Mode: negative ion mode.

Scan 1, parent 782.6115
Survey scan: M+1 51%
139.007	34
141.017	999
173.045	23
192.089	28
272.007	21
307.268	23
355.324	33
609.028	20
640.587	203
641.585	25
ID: Unknown. tR 16.7 min. CE 30.

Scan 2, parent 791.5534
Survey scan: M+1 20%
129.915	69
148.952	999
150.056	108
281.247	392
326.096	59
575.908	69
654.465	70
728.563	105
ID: Not annotated. tR 16.7 min. CE 30.

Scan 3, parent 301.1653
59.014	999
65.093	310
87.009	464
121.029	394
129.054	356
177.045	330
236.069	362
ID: The ion is C15H25O6-. Confidence 0.97. tR 16.7 min. CE 30.

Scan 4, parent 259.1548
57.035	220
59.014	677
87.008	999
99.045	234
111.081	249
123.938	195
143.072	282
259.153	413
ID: The ion is C13H23O5-. Confidence 1.00. tR 16.7 min. CE 30.

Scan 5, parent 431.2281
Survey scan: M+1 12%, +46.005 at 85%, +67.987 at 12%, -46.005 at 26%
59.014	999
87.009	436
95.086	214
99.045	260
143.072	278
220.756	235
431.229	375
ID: The ion is C21H35O9-. Confidence 0.95. tR 16.7 min. CE 30.

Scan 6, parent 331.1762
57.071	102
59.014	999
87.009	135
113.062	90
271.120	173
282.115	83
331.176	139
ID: The ion is C16H27O7-. Confidence 0.98. tR 16.7 min. CE 30.

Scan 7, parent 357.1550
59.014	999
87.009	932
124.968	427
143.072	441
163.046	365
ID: The ion is C17H25O8-. Confidence 0.90. tR 16.7 min. CE 30.

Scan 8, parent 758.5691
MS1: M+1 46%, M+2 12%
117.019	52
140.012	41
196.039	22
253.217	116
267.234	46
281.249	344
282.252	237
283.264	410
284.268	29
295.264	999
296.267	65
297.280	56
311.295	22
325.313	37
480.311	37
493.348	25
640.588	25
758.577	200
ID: [M-H]- of PE 18:0_19:1, C42H82NO8P (rule-based lipid annotation). tR 16.7 min. CE 30.

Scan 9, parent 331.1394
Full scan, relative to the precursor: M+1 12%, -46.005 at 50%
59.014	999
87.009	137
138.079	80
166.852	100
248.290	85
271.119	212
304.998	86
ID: The ion is C15H23O8-. Confidence 0.99. tR 16.7 min. CE 30.

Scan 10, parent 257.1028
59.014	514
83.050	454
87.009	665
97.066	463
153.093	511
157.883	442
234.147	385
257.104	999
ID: The ion is C12H17O6-. Confidence 0.91. tR 16.7 min. CE 30.

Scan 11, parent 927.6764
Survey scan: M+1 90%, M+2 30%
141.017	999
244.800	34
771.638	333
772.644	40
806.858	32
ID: No confident match or formula. tR 16.7 min. CE 30.

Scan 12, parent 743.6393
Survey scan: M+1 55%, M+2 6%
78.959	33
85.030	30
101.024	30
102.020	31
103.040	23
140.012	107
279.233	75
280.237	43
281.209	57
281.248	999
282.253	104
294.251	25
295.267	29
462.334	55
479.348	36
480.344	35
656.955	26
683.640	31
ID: Unknown. tR 16.7 min. CE 30.

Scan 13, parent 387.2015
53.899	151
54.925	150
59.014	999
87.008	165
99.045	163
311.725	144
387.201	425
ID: The ion is C19H31O8-. Confidence 0.99. tR 16.7 min. CE 30.

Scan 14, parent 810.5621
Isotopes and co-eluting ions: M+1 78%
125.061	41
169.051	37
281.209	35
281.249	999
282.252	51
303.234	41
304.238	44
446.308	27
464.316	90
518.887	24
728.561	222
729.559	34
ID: Not annotated. tR 16.7 min. CE 30.

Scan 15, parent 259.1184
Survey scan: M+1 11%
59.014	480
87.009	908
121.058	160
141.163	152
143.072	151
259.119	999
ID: The ion is C12H19O6-. Confidence 0.96. tR 16.7 min. CE 30.

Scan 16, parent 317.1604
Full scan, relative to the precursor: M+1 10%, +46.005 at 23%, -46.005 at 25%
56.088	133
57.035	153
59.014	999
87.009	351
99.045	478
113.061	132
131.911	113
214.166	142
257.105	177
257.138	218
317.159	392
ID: The ion is C15H25O7-. Confidence 0.92. tR 16.7 min. CE 30.

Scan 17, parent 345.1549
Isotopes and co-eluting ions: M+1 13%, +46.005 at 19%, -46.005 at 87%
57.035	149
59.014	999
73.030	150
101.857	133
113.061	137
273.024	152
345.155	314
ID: The ion is C16H25O8-. Confidence 0.97. tR 16.7 min. CE 30.

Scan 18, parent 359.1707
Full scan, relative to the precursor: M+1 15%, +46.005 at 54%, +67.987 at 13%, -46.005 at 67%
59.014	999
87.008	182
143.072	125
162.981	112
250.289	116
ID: The ion is C17H27O8-. Confidence 0.92. tR 16.7 min. CE 30.

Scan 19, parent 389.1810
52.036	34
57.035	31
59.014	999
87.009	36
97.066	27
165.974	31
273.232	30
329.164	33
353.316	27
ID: The ion is C18H29O9-. Confidence 0.99. tR 16.7 min. CE 30.

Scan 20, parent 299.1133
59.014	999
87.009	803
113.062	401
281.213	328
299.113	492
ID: The ion is C14H19O7-. Confidence 0.92. tR 16.7 min. CE 30.

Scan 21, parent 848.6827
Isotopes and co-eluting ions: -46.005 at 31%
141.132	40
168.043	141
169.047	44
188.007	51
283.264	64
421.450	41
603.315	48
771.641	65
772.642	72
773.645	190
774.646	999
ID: No confident match or formula. tR 16.7 min. CE 30.

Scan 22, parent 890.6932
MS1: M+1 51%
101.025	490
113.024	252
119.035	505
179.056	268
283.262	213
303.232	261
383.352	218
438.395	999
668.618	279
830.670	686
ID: Ion C49H96NO12-, likely [M+CH3COO]- of C47H93NO10; structure open. Confidence 0.97. tR 16.7 min. CE 30.

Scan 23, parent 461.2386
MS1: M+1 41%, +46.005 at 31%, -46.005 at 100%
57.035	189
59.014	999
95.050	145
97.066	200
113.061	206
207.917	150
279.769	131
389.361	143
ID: Ion formula probably C22H37O10-. Confidence 0.57. tR 16.7 min. CE 30.

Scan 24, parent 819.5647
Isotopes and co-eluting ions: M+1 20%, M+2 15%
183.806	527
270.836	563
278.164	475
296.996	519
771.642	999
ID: No confident match or formula. tR 16.7 min. CE 30.

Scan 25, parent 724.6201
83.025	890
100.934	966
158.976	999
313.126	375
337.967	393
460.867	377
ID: No annotation. tR 16.7 min. CE 30.

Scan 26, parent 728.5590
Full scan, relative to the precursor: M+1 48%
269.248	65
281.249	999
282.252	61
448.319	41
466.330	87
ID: The ion is C41H79NO7P-. Likely class: Glycerophospholipids. Confidence 0.99. tR 16.8 min. CE 30.

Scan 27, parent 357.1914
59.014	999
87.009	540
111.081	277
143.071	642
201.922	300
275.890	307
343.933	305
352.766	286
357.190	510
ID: The ion is C18H29O7-. Confidence 0.99. tR 16.8 min. CE 30.

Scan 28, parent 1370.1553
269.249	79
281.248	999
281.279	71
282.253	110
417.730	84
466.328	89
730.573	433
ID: Unassigned. tR 16.8 min. CE 30.

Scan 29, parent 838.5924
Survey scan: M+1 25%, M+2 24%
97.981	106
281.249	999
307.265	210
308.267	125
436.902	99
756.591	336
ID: Not annotated. tR 16.8 min. CE 30.

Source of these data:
Organism: Caenorhabditis elegans
Instrument: Thermo Orbitrap ID-X Tribrid
Preparation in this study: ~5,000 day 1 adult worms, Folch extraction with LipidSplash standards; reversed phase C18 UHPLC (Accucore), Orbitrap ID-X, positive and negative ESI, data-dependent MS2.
Sample metadata: time: day 1 adult; material: whole worms (day 1 adults); medium: NGM plates with OP50, 51 mM NaCl; method: negative mode lipidomics, C18; genotype: wild type
Dataset: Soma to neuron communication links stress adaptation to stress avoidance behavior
